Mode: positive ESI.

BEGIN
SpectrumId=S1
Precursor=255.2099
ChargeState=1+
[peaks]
95.085:8 C7H11+ (loss of C12H16)
109.101:9 C8H13+ (loss of C11H14)
119.085:8 C9H11+ (loss of C10H16)
131.085:20 C10H11+ (loss of C9H16)
145.101:23 C11H13+ (loss of C8H14)
147.117:10 C11H15+ (loss of C8H12)
159.117:25 C12H15+ (loss of C7H12)
173.132:16 C13H17+ (loss of C6H10)
199.148:11 C15H19+ (loss of C4H8)
255.210:100 C19H27+ (precursor)
END
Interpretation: The ion is C19H27+. Eluted at 4.8 min.

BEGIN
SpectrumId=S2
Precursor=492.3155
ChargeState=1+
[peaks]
81.070:23 C6H9+
83.086:31 C6H11+
95.085:27 C7H11+
97.101:36 C7H13+
111.117:23 C8H15+
133.065:24 C9H9O+
141.018:64 C6H5O4+
245.226:62 C18H29+
263.236:100 C18H31O+
281.247:51 C18H33O2+
END
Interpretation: Likely formula C24H42O9 ([M+NH4]+, ion C24H46NO9+). Class: Fatty Acyls. Eluted at 5.2 min.
Ranked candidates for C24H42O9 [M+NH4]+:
- CCCCCCC(CC=CCCCCCCCC(=O)O)OC1OC(C(=O)O)C(O)C(O)C1O (in silico): 8%
- CCCCCCCCC=CC(CCCCCCC(=O)O)OC1OC(C(=O)O)C(O)C(O)C1O (in silico): 3%
- something else: 89%

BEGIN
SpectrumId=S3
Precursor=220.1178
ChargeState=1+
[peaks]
84.081:8 C5H10N+ (loss of C4H8O5)
88.039:12 C3H6NO2+ (loss of C6H12O3)
90.055:20 C3H8NO2+ (loss of C6H10O3)
105.033:100 C7H5O+ (loss of C2H13NO4)
130.050:11 C5H8NO3+ (loss of C4H10O2)
131.973:8
132.970:11
137.923:12
155.933:32
156.970:13
END
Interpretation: Likely formula C9H17NO5 ([M+H]+, ion C9H18NO5+). Eluted at 7.3 min.
Ranked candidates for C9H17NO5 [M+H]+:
- pantothenic acid, CC(C)(CO)C(O)C(=O)NCCC(=O)O: 8%
- 2-[(2,4-dihydroxy-3,3-dimethylbutanoyl)amino]propanoic acid, CC(NC(=O)C(O)C(C)(C)CO)C(=O)O: 5%
- something else: 87%

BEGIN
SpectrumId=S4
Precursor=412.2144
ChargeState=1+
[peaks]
76.022:6 C2H6NS+
81.070:6 C6H9+
105.070:7 C8H9+
118.032:6 C4H8NOS+
119.085:14 C9H11+
122.027:100 C3H8NO2S+
133.101:6 C10H13+
146.027:5 C5H8NO2S+
164.038:46 C5H10NO3S+
189.163:15 C14H21+
END
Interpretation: Likely formula C21H33NO5S ([M+H]+, ion C21H34NO5S+). Class: Carboxylic acids and derivatives. Eluted at 5.7 min.
Ranked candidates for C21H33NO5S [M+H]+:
- CCCCCCCC=CC=CC=CC(CC(=O)O)SCC(NC(C)=O)C(=O)O (in silico): 14%
- CCCCCC=CC=CC=CC(CCCC(=O)O)SCC(NC(C)=O)C(=O)O (in silico): 3%
- something else: 83%

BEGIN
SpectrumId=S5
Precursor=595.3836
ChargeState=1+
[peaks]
95.086:17 C7H11+
109.101:24 C8H13+
127.111:38 C8H15O+
141.018:39 C6H5O4+
149.133:16 C11H17+
201.164:20 C15H21+
215.180:19 C16H23+
365.320:70 C27H41+
383.331:100 C27H43O+
384.336:15
END
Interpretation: The ion is C33H55O9+. Eluted at 5.2 min.

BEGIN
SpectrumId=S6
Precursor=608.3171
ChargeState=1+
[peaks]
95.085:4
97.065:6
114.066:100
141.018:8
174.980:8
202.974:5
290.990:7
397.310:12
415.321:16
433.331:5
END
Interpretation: No annotation. Eluted at 4.8 min.

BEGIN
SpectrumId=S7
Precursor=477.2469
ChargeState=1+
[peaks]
107.086:26 C8H11+
109.101:31 C8H13+
121.101:61 C9H13+
133.101:23 C10H13+
147.117:30 C11H15+
255.210:71 C19H27+
273.220:66 C19H29O+
301.215:28 C20H29O2+ (loss of C6H8O6)
319.226:100 C20H31O3+ (loss of C6H6O5)
477.247:33 C26H37O8+ (precursor)
END
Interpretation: The ion is C26H37O8+. Eluted at 4.8 min.

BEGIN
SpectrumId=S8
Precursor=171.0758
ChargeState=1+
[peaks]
72.045:55 C3H6NO+ (loss of C4H5NO2)
83.086:15 C6H11+ (loss of CN2O3)
84.044:78 C4H6NO+ (loss of C3H5NO2)
89.071:77 C3H9N2O+ (loss of C4H2O2)
95.013:36 C5H3O2+ (loss of C2H8N2O)
100.076:83 C5H10NO+ (loss of C2HNO2)
124.087:13
125.071:16 C6H9N2O+ (loss of CH2O2)
130.050:100 C5H8NO3+ (loss of C2H3N)
171.076:26 C7H11N2O3+ (precursor)
END
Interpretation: The ion is C7H11N2O3+. Eluted at 8.4 min.

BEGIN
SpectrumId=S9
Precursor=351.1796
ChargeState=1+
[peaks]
81.070:4
93.070:4 C7H9+
109.101:9 C8H13+
181.086:8 C10H13O3+ (loss of C9H14O3)
197.081:100 C10H13O4+ (loss of C9H14O2)
198.084:4
235.096:18 C13H15O4+ (loss of C6H12O2)
241.122:4 C16H17O2+ (loss of C3H10O4)
315.158:10 C19H23O4+ (loss of 2 H2O)
333.169:20 C19H25O5+ (loss of H2O)
END
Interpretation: Likely formula C19H26O6 ([M+H]+, ion C19H27O6+). Eluted at 5.4 min.

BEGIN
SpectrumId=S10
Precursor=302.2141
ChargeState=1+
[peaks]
81.070:51 C6H9+
85.028:65 C4H5O2+
95.085:59 C7H11+
107.085:21 C8H11+ (loss of C8H21NO2S)
109.101:52 C8H13+ (loss of C8H19NO2S)
123.117:23 C9H15+ (loss of C7H17NO2S)
133.101:31 C10H13+ (loss of C6H19NO2S)
165.164:100 C12H21+ (loss of C4H11NO2S)
189.163:70 C14H21+ (loss of C2H11NO2S)
207.174:32 C14H23O+ (loss of C2H9NOS)
END
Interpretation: Ion formula probably C16H32NO2S+. Eluted at 5.1 min.

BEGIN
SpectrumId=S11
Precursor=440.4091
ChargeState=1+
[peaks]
62.060:18 C2H8NO+
80.948:5
85.065:7 C5H9O+
102.091:17 C5H12NO+
123.117:6 C9H15+
283.262:58 C18H35O2+ (loss of C9H19NO)
284.265:5
300.291:5 C18H38NO2+ (loss of C9H16O)
340.321:82 C21H42NO2+ (loss of C6H12O)
440.409:100 C27H54NO3+ (precursor)
END
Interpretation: Likely formula C27H53NO3 ([M+H]+, ion C27H54NO3+). Eluted at 6.8 min.
Ranked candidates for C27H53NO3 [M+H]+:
- CCCCCCCCCCCCCCCC(=O)OCCN1C(C)(C)CC(O)CC1(C)C (in silico): 20%
- something else: 80%

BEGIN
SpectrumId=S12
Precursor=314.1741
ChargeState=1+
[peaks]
69.070:21 C5H9+
85.029:18 C4H5O2+
112.076:54 C6H10NO+
131.049:12 C9H7O+ (loss of C10H17NO2)
141.070:17 C11H9+ (loss of C8H15NO3)
169.065:68 C12H9O+ (loss of C7H15NO2)
197.060:26 C13H9O2+ (loss of C6H15NO)
201.091:22 C13H13O2+ (loss of C6H11NO)
229.086:100 C14H13O3+ (loss of C5H11N)
314.174:17 C19H24NO3+ (precursor)
END
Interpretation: The ion is C19H24NO3+. Class: Phenols. Eluted at 5.1 min.

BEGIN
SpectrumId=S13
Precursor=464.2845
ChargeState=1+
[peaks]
69.070:27 C5H9+
81.070:41 C6H9+
95.086:40 C7H11+
97.101:30 C7H13+
109.101:29 C8H13+
114.066:43
141.018:44 C6H5O4+
217.195:79 C16H25+
235.206:100 C16H27O+
253.216:66 C16H29O2+
END
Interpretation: Likely formula C22H38O9 ([M+NH4]+, ion C22H42NO9+). Eluted at 4.9 min.

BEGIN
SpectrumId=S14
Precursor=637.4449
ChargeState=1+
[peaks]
95.085:5 C7H11+
109.101:7 C8H13+
121.101:9 C9H13+
165.127:5 C11H17O+
255.210:18 C19H27+
273.221:32 C19H29O+
283.205:6 C20H27O+
301.215:17 C20H29O2+
319.226:100 C20H31O3+
320.229:9
END
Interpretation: The ion is C40H61O6+. Eluted at 4.8 min.

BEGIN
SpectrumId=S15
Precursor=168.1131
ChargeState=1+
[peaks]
84.960:28
86.060:38 C4H8NO+ (loss of C4H6N2)
109.076:100 C6H9N2+ (loss of C2H5NO)
114.066:28 C4H8N3O+ (loss of C4H6)
124.051:34 C5H6N3O+ (loss of C3H8)
124.087:39 C6H10N3+ (loss of C2H4O)
125.082:54
126.066:35 C5H8N3O+ (loss of C3H6)
126.077:39
168.113:82 C8H14N3O+ (precursor)
END
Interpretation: The ion is C8H14N3O+. Eluted at 11.8 min.

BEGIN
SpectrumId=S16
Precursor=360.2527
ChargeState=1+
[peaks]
95.085:6 C7H11+
109.101:10 C8H13+
121.101:10 C9H13+
165.127:8 C11H17O+ (loss of C11H17NO2)
255.210:22 C19H27+ (loss of C3H7NO3)
273.221:30 C19H29O+ (loss of C3H5NO2)
283.205:7 C20H27O+ (loss of C2H7NO2)
301.215:21 C20H29O2+ (loss of C2H5NO)
319.226:100 C20H31O3+ (loss of C2H3N)
320.229:11
END
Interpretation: The ion is C22H34NO3+. Eluted at 4.8 min.

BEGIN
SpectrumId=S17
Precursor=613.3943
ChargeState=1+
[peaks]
81.070:28 C6H9+
85.065:16 C5H9O+
95.086:22 C7H11+
109.101:24 C8H13+
121.101:17 C9H13+
215.179:20 C16H23+
255.210:21 C19H27+
365.320:18
383.331:100 C27H43O+
401.340:41 C27H45O2+
END
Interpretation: Likely formula C33H56O10 ([M+H]+, ion C33H57O10+). Class: Steroids and steroid derivatives. Eluted at 5.0 min.

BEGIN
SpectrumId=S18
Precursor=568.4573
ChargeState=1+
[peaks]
81.070:15 C6H9+
102.091:36 C5H12NO+
123.117:33 C9H15+
197.861:6
311.293:52 C20H39O2+
368.352:100 C23H46NO2+
369.355:6
394.367:5 C25H48NO2+ (loss of C8H14O4)
549.933:6
568.455:40 C33H62NO6+ (precursor)
END
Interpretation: Likely formula C33H61NO6 ([M+H]+, ion C33H62NO6+). Class: Fatty Acyls. Eluted at 7.5 min.
Ranked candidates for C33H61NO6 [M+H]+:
- CCCCCCCCCCCCCCCCCC(=O)OCCN1C(C)(C)CC(OC(=O)CCC(=O)O)CC1(C)C (in silico): 22%
- something else: 78%

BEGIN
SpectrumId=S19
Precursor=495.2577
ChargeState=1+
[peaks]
95.085:6 C7H11+
109.101:9 C8H13+
121.101:9 C9H13+
255.210:17 C19H27+
273.221:28 C19H29O+
301.215:18 C20H29O2+ (loss of C6H10O7)
319.226:100 C20H31O3+ (loss of C6H8O6)
320.230:11
397.237:8 C25H33O4+ (loss of CH6O5)
477.249:10 C26H37O8+ (loss of H2O)
END
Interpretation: Ion formula probably C26H39O9+. Eluted at 4.8 min.

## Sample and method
Species: Homo sapiens
MS platform: Q Exactive
Study design: Urine metabolomics of children and adolescents comparing healthy participants with those with type 1 diabetes. Untargeted LC-MS/MS profiling of urine samples, with solvent blanks, washes and standard mixes as controls.
Preparation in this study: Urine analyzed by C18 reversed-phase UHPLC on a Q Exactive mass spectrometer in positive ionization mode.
Method: C18 RP-UHPLC positive mode, Q Exactive
Material: urine
Clinical group: type 1 diabetes
Dataset: SEED Grants - - Urine
Tags: GNPS, Urine, SEED Grants, Metabolomics
